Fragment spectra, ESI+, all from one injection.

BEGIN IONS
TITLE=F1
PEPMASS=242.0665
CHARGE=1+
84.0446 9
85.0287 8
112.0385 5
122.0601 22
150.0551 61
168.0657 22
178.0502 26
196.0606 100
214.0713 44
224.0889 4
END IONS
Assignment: Composition C10H12NO6+; not identified further. Likely class: Carboxylic acids and derivatives. (p = 1.00). Eluted at 2.9 min.
Ranked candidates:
16% O=C(O)CCC(C(=O)O)N1C(=O)CCC1C(=O)O as [M+H-H2O]+ (in silico)
5% 2-(4-carboxy-2-oxopyrrolidin-1-yl)pentanedioic acid, O=C(O)CCC(C(=O)O)N1CC(C(=O)O)CC1=O as [M+H-H2O]+
4% 2-(3-methyl-2,5-dioxopyrrol-1-yl)pentanedioic acid, CC1=CC(=O)N(C(CCC(=O)O)C(=O)O)C1=O as [M+H]+
75% something else
Annotated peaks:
84.0446 = C4H6NO+
85.0287 = C4H5O2+
112.0385 = C5H6NO2+
122.0601 = C7H8NO+
150.0551 = C8H8NO2+
168.0657 = C8H10NO3+
178.0502 = C9H8NO3+
196.0606 = C9H10NO4+
214.0713 = C9H12NO5+

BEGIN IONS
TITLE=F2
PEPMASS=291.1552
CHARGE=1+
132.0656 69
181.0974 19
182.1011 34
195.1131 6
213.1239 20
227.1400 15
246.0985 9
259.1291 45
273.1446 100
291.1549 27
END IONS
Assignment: C12H23N2O6+; most likely C12H22N2O6 as [M+H]+. No structure assigned. Likely class: Carboxylic acids and derivatives. (p = 0.99). Eluted at 2.9 min.
Annotated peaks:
132.0656 = C5H10NO3+
181.0974 = C9H13N2O2+
195.1131 = C10H15N2O2+
213.1239 = C10H17N2O3+
227.1400 = C11H19N2O3+
246.0985 = C10H16NO6+
259.1291 = C11H19N2O5+
273.1446 = C12H21N2O5+
291.1549 = precursor

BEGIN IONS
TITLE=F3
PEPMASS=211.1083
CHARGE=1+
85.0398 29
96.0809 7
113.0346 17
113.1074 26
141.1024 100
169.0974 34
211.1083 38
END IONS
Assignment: Composition C10H15N2O3+; not identified further. Likely class: Carboxylic acids and derivatives. (p = 0.94). Eluted at 2.9 min.
Ranked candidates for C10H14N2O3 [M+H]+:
11% 1-acetyl-3-(2-methylpropylidene)piperazine-2,5-dione, CC(=O)N1CC(=O)NC(=CC(C)C)C1=O
89% something else
Annotated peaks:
85.0398 = C3H5N2O+
96.0809 = C6H10N+
113.0346 = C4H5N2O2+
113.1074 = C6H13N2+
141.1024 = C7H13N2O+
169.0974 = C8H13N2O2+
211.1083 = precursor

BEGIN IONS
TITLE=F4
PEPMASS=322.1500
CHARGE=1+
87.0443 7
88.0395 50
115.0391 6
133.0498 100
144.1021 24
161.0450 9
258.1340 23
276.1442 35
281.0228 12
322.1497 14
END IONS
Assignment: C13H24NO8+; most likely C13H23NO8 as [M+H]+. No structure assigned. Likely class: Carboxylic acids and derivatives. (p = 0.97). Eluted at 2.9 min.
Annotated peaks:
87.0443 = C4H7O2+
88.0395 = C3H6NO2+
115.0391 = C5H7O3+
133.0498 = C5H9O4+
144.1021 = C7H14NO2+
161.0450 = C6H9O5+
258.1340 = C12H20NO5+
276.1442 = C12H22NO6+
322.1497 = precursor

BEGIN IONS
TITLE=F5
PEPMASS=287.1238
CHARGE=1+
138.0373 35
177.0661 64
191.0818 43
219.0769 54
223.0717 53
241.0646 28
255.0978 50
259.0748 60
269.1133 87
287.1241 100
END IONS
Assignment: C12H19N2O6+; most likely C12H18N2O6 as [M+H]+. No structure assigned. (p = 0.97). Eluted at 2.9 min.
Annotated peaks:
177.0661 = C9H9N2O2+
191.0818 = C10H11N2O2+
219.0769 = C11H11N2O3+
223.0717 = C10H11N2O4+
255.0978 = C11H15N2O5+
269.1133 = C12H17N2O5+
287.1241 = precursor

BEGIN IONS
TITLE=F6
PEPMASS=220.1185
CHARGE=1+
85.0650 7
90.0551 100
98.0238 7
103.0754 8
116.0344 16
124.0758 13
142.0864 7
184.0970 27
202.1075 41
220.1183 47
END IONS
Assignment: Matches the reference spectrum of pantothenic acid. Formula C9H17NO5, ion [M+H]+, structure C(=O)(O)CCNC(=O)C(O)C(C)(C)CO. No standard was run, so an isomer is possible. Class: Organooxygen compounds. Eluted at 2.9 min.
Annotated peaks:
85.0650 = C5H9O+
90.0551 = C3H8NO2+
98.0238 = C4H4NO2+
103.0754 = C5H11O2+
116.0344 = C4H6NO3+
124.0758 = C7H10NO+
142.0864 = C7H12NO2+
184.0970 = C9H14NO3+
202.1075 = C9H16NO4+
220.1183 = precursor

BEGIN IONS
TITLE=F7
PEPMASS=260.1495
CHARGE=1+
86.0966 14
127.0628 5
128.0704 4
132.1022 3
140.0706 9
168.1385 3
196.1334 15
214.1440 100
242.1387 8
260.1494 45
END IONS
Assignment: C12H22NO5+; most likely C12H21NO5 as [M+H]+. No structure assigned. Likely class: Carboxylic acids and derivatives. (p = 0.99). Eluted at 2.9 min.
Annotated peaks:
86.0966 = C5H12N+
128.0704 = C6H10NO2+
140.0706 = C7H10NO2+
196.1334 = C11H18NO2+
214.1440 = C11H20NO3+
242.1387 = C12H20NO4+
260.1494 = precursor

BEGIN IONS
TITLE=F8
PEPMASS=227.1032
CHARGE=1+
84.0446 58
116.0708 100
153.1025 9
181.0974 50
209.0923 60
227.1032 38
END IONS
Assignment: C10H15N2O4+; most likely C10H14N2O4 as [M+H]+. No structure assigned. Likely class: Carboxylic acids and derivatives. (p = 0.88). Eluted at 3.0 min.
Ranked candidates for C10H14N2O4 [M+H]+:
45% PyroGlu-Pro, O=C1CCC(C(=O)N2CCCC2C(=O)O)N1
5% CC1=NC(C(=O)N2CCCC2C(=O)O)CO1
3% Cyclo(Pro-Glu), O=C(O)CCC1NC(=O)C2CCCN2C1=O
47% something else
Annotated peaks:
84.0446 = C4H6NO+
116.0708 = C5H10NO2+
153.1025 = C8H13N2O+
181.0974 = C9H13N2O2+
209.0923 = C10H13N2O3+
227.1032 = precursor

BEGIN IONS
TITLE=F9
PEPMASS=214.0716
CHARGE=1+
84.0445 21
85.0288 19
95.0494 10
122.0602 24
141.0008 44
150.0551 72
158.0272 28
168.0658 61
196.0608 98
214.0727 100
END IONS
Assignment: No confident match or formula. Eluted at 3.0 min.

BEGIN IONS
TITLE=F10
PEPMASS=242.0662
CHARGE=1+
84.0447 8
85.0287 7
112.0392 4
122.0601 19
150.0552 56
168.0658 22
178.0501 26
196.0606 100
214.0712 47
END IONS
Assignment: Composition C10H12NO6+; not identified further. Likely class: Carboxylic acids and derivatives. (p = 1.00). Eluted at 3.0 min.
Ranked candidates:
16% O=C(O)CCC(C(=O)O)N1C(=O)CCC1C(=O)O as [M+H-H2O]+ (in silico)
5% 2-(4-carboxy-2-oxopyrrolidin-1-yl)pentanedioic acid, O=C(O)CCC(C(=O)O)N1CC(C(=O)O)CC1=O as [M+H-H2O]+
4% 2-(3-methyl-2,5-dioxopyrrol-1-yl)pentanedioic acid, CC1=CC(=O)N(C(CCC(=O)O)C(=O)O)C1=O as [M+H]+
75% something else
Annotated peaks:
84.0447 = C4H6NO+
85.0287 = C4H5O2+
112.0392 = C5H6NO2+
122.0601 = C7H8NO+
150.0552 = C8H8NO2+
168.0658 = C8H10NO3+
178.0501 = C9H8NO3+
196.0606 = C9H10NO4+
214.0712 = C9H12NO5+

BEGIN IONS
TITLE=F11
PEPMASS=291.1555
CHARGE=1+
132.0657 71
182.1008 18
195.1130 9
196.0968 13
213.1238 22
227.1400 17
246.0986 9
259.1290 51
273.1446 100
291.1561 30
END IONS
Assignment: C12H23N2O6+; most likely C12H22N2O6 as [M+H]+. No structure assigned. Likely class: Carboxylic acids and derivatives. (p = 0.99). Eluted at 3.0 min.
Annotated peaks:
132.0657 = C5H10NO3+
195.1130 = C10H15N2O2+
196.0968 = C10H14NO3+
213.1238 = C10H17N2O3+
227.1400 = C11H19N2O3+
259.1290 = C11H19N2O5+
273.1446 = C12H21N2O5+
291.1561 = precursor

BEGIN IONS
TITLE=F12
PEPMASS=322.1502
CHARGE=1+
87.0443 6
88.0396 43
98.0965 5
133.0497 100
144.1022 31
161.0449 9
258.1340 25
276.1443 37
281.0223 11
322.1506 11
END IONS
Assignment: C13H24NO8+; most likely C13H23NO8 as [M+H]+. No structure assigned. Likely class: Carboxylic acids and derivatives. (p = 0.97). Eluted at 3.0 min.
Annotated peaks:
87.0443 = C4H7O2+
88.0396 = C3H6NO2+
98.0965 = C6H12N+
133.0497 = C5H9O4+
144.1022 = C7H14NO2+
161.0449 = C6H9O5+
258.1340 = C12H20NO5+
276.1443 = C12H22NO6+
322.1506 = precursor

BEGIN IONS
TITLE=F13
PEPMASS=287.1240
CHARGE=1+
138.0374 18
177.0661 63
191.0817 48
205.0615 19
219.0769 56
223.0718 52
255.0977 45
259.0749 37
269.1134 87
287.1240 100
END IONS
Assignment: C12H19N2O6+; most likely C12H18N2O6 as [M+H]+. No structure assigned. (p = 0.98). Eluted at 3.0 min.
Annotated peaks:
177.0661 = C9H9N2O2+
191.0817 = C10H11N2O2+
205.0615 = C10H9N2O3+
219.0769 = C11H11N2O3+
223.0718 = C10H11N2O4+
255.0977 = C11H15N2O5+
269.1134 = C12H17N2O5+
287.1240 = precursor

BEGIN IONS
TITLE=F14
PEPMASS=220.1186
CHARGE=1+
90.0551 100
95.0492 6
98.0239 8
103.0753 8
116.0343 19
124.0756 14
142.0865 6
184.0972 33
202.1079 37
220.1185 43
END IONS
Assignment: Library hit: pantothenic acid; C9H17NO5; [M+H]+; CC(C)(CO)C(O)C(=O)NCCC(=O)O. No standard was run, so an isomer is possible. Class: Organic oxygen compounds > Organooxygen compounds. Eluted at 3.0 min.
Annotated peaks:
90.0551 = C3H8NO2+
95.0492 = C6H7O+
98.0239 = C4H4NO2+
103.0753 = C5H11O2+
116.0343 = C4H6NO3+
124.0756 = C7H10NO+
142.0865 = C7H12NO2+
184.0972 = C9H14NO3+
202.1079 = C9H16NO4+
220.1185 = precursor

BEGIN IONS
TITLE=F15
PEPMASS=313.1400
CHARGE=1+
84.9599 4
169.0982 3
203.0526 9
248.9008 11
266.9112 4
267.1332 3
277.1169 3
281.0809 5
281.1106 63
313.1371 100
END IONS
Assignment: No confident match or formula. Eluted at 3.0 min.

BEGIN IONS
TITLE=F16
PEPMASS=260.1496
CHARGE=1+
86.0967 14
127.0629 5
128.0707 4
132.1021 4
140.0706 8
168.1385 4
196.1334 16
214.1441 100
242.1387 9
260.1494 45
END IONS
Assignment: C12H22NO5+; most likely C12H21NO5 as [M+H]+. No structure assigned. Likely class: Carboxylic acids and derivatives. (p = 0.99). Eluted at 3.0 min.
Annotated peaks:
86.0967 = C5H12N+
132.1021 = C6H14NO2+
140.0706 = C7H10NO2+
196.1334 = C11H18NO2+
214.1441 = C11H20NO3+
242.1387 = C12H20NO4+
260.1494 = precursor

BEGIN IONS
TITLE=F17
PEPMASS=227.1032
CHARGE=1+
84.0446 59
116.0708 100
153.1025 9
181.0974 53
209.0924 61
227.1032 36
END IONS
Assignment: C10H15N2O4+; most likely C10H14N2O4 as [M+H]+. No structure assigned. Likely class: Carboxylic acids and derivatives. (p = 0.88). Eluted at 3.0 min.
Ranked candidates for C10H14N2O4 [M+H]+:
45% PyroGlu-Pro, O=C1CCC(C(=O)N2CCCC2C(=O)O)N1
5% CC1=NC(C(=O)N2CCCC2C(=O)O)CO1
3% Cyclo(Pro-Glu), O=C(O)CCC1NC(=O)C2CCCN2C1=O
47% something else
Annotated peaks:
84.0446 = C4H6NO+
116.0708 = C5H10NO2+
153.1025 = C8H13N2O+
181.0974 = C9H13N2O2+
209.0924 = C10H13N2O3+
227.1032 = precursor

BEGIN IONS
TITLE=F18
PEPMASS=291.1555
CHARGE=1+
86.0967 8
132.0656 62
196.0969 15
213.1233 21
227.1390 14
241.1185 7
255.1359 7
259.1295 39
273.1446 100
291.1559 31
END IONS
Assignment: C12H23N2O6+; most likely C12H22N2O6 as [M+H]+. No structure assigned. Likely class: Carboxylic acids and derivatives. (p = 0.99). Eluted at 3.1 min.
Annotated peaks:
86.0967 = C5H12N+
132.0656 = C5H10NO3+
196.0969 = C10H14NO3+
213.1233 = C10H17N2O3+
227.1390 = C11H19N2O3+
241.1185 = C11H17N2O4+
259.1295 = C11H19N2O5+
273.1446 = C12H21N2O5+
291.1559 = precursor

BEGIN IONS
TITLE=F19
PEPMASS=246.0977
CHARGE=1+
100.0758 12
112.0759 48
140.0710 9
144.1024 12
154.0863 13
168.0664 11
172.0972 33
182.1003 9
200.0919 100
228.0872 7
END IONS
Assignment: Composition C10H16NO6+; not identified further. Likely class: Carboxylic acids and derivatives. (p = 1.00). Eluted at 3.1 min.
Annotated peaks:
100.0758 = C5H10NO+
112.0759 = C6H10NO+
140.0710 = C7H10NO2+
144.1024 = C7H14NO2+
154.0863 = C8H12NO2+
168.0664 = C8H10NO3+
172.0972 = C8H14NO3+
200.0919 = C9H14NO4+
228.0872 = C10H14NO5+

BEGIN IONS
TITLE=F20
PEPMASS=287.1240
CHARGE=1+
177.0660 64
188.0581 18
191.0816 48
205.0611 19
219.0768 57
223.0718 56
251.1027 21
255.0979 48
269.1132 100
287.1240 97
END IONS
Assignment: C12H19N2O6+; most likely C12H18N2O6 as [M+H]+. No structure assigned. (p = 0.98). Eluted at 3.1 min.
Annotated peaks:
177.0660 = C9H9N2O2+
188.0581 = C10H8N2O2+•
191.0816 = C10H11N2O2+
205.0611 = C10H9N2O3+
219.0768 = C11H11N2O3+
223.0718 = C10H11N2O4+
251.1027 = C12H15N2O4+
255.0979 = C11H15N2O5+
269.1132 = C12H17N2O5+
287.1240 = precursor

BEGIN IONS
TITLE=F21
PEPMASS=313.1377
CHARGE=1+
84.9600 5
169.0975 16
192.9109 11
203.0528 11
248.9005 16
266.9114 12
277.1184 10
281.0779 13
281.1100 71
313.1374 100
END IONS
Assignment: C12H22N2NaO6+; most likely C12H22N2O6 as [M+Na]+. No structure assigned. Likely class: Carboxylic acids and derivatives. This ion alone may not settle the call. (p = 0.90). Eluted at 3.1 min.
Annotated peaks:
169.0975 = C8H13N2O2+
203.0528 = C6H12NaO6+
281.1100 = C11H18N2NaO5+
313.1374 = precursor

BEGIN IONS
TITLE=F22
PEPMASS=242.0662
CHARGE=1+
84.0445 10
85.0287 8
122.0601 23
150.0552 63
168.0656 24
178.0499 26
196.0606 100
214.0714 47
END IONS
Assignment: Composition C10H12NO6+; not identified further. Likely class: Carboxylic acids and derivatives. (p = 1.00). Eluted at 3.1 min.
Ranked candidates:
16% O=C(O)CCC(C(=O)O)N1C(=O)CCC1C(=O)O as [M+H-H2O]+ (in silico)
5% 2-(4-carboxy-2-oxopyrrolidin-1-yl)pentanedioic acid, O=C(O)CCC(C(=O)O)N1CC(C(=O)O)CC1=O as [M+H-H2O]+
4% 2-(3-methyl-2,5-dioxopyrrol-1-yl)pentanedioic acid, CC1=CC(=O)N(C(CCC(=O)O)C(=O)O)C1=O as [M+H]+
75% something else
Annotated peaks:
84.0445 = C4H6NO+
85.0287 = C4H5O2+
122.0601 = C7H8NO+
150.0552 = C8H8NO2+
168.0656 = C8H10NO3+
178.0499 = C9H8NO3+
196.0606 = C9H10NO4+
214.0714 = C9H12NO5+

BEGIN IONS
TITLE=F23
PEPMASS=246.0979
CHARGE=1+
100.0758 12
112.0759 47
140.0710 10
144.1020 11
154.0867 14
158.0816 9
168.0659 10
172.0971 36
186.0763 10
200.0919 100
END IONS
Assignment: Composition C10H16NO6+; not identified further. Likely class: Carboxylic acids and derivatives. (p = 1.00). Eluted at 3.2 min.
Annotated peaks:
100.0758 = C5H10NO+
112.0759 = C6H10NO+
140.0710 = C7H10NO2+
144.1020 = C7H14NO2+
154.0867 = C8H12NO2+
158.0816 = C7H12NO3+
168.0659 = C8H10NO3+
172.0971 = C8H14NO3+
186.0763 = C8H12NO4+
200.0919 = C9H14NO4+

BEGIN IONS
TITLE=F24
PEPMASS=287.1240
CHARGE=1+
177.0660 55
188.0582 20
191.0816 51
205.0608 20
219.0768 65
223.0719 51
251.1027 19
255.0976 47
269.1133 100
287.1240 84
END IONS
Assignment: C12H19N2O6+; most likely C12H18N2O6 as [M+H]+. No structure assigned. (p = 0.98). Eluted at 3.2 min.
Annotated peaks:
177.0660 = C9H9N2O2+
188.0582 = C10H8N2O2+•
191.0816 = C10H11N2O2+
205.0608 = C10H9N2O3+
219.0768 = C11H11N2O3+
223.0719 = C10H11N2O4+
251.1027 = C12H15N2O4+
255.0976 = C11H15N2O5+
269.1133 = C12H17N2O5+
287.1240 = precursor

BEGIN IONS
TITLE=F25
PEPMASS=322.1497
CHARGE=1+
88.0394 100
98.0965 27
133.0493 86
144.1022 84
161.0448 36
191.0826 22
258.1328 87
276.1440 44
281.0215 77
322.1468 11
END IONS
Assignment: C13H24NO8+; most likely C13H23NO8 as [M+H]+. No structure assigned. Likely class: Carboxylic acids and derivatives. (p = 0.95). Eluted at 3.2 min.
Annotated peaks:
88.0394 = C3H6NO2+
98.0965 = C6H12N+
133.0493 = C5H9O4+
144.1022 = C7H14NO2+
161.0448 = C6H9O5+
258.1328 = C12H20NO5+
276.1440 = C12H22NO6+
322.1468 = precursor

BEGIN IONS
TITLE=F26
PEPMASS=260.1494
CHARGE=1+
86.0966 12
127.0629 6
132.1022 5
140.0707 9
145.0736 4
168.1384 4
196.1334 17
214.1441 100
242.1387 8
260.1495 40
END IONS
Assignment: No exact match. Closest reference: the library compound, CC(C)CC(NCCCCCC(=O)O)C(=O)O ([M+H]+ 246.1700), shifted by +13.9793 (+O -H2). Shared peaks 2, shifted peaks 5. Ion C12H22NO5+, neutral C12H21NO5. Reads as CH2 oxidized to a carbonyl. The link is tentative. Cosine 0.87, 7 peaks. Eluted at 3.2 min.
Annotated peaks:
86.0966 = C5H12N+
132.1022 = C6H14NO2+
140.0707 = C7H10NO2+
168.1384 = C10H18NO+
196.1334 = C11H18NO2+
214.1441 = C11H20NO3+
260.1495 = precursor

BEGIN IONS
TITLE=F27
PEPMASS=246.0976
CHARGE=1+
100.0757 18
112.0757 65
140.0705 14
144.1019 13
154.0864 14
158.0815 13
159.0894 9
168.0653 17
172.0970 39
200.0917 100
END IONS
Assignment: Composition C10H16NO6+; not identified further. Likely class: Carboxylic acids and derivatives. (p = 1.00). Eluted at 3.3 min.
Annotated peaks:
100.0757 = C5H10NO+
112.0757 = C6H10NO+
140.0705 = C7H10NO2+
144.1019 = C7H14NO2+
154.0864 = C8H12NO2+
158.0815 = C7H12NO3+
168.0653 = C8H10NO3+
172.0970 = C8H14NO3+
200.0917 = C9H14NO4+

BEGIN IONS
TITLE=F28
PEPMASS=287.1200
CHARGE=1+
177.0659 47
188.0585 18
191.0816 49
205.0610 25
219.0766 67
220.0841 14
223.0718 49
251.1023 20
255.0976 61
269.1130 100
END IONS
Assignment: Unknown. Eluted at 3.3 min.

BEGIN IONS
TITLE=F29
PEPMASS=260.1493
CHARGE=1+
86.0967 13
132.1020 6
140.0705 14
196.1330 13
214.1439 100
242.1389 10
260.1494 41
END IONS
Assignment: C12H22NO5+; most likely C12H21NO5 as [M+H]+. No structure assigned. Likely class: Carboxylic acids and derivatives. (p = 0.99). Eluted at 3.3 min.
Annotated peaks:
86.0967 = C5H12N+
132.1020 = C6H14NO2+
140.0705 = C7H10NO2+
196.1330 = C11H18NO2+
214.1439 = C11H20NO3+
242.1389 = C12H20NO4+
260.1494 = precursor

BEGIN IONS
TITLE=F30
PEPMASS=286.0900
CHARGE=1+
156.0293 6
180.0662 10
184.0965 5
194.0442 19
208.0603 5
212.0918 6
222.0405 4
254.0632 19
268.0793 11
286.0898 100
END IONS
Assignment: Ion formula probably C10H17NNaO7+. (p = 0.51). Eluted at 3.3 min.
Annotated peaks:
156.0293 = C6H6NO4+
180.0662 = C9H10NO3+
184.0965 = C9H14NO3+
194.0442 = C9H8NO4+
208.0603 = C10H10NO4+
212.0918 = C10H14NO4+
254.0632 = C9H13NNaO6+
268.0793 = C10H15NNaO6+
286.0898 = precursor

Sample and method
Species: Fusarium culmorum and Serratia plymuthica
Acquired on: Q-Exactive
Preparation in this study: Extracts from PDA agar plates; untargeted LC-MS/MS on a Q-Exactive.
Medium: PDA agar
Treatment: co-culture interaction zone
Data set: Fusarium - Serratia Interaction
Keywords: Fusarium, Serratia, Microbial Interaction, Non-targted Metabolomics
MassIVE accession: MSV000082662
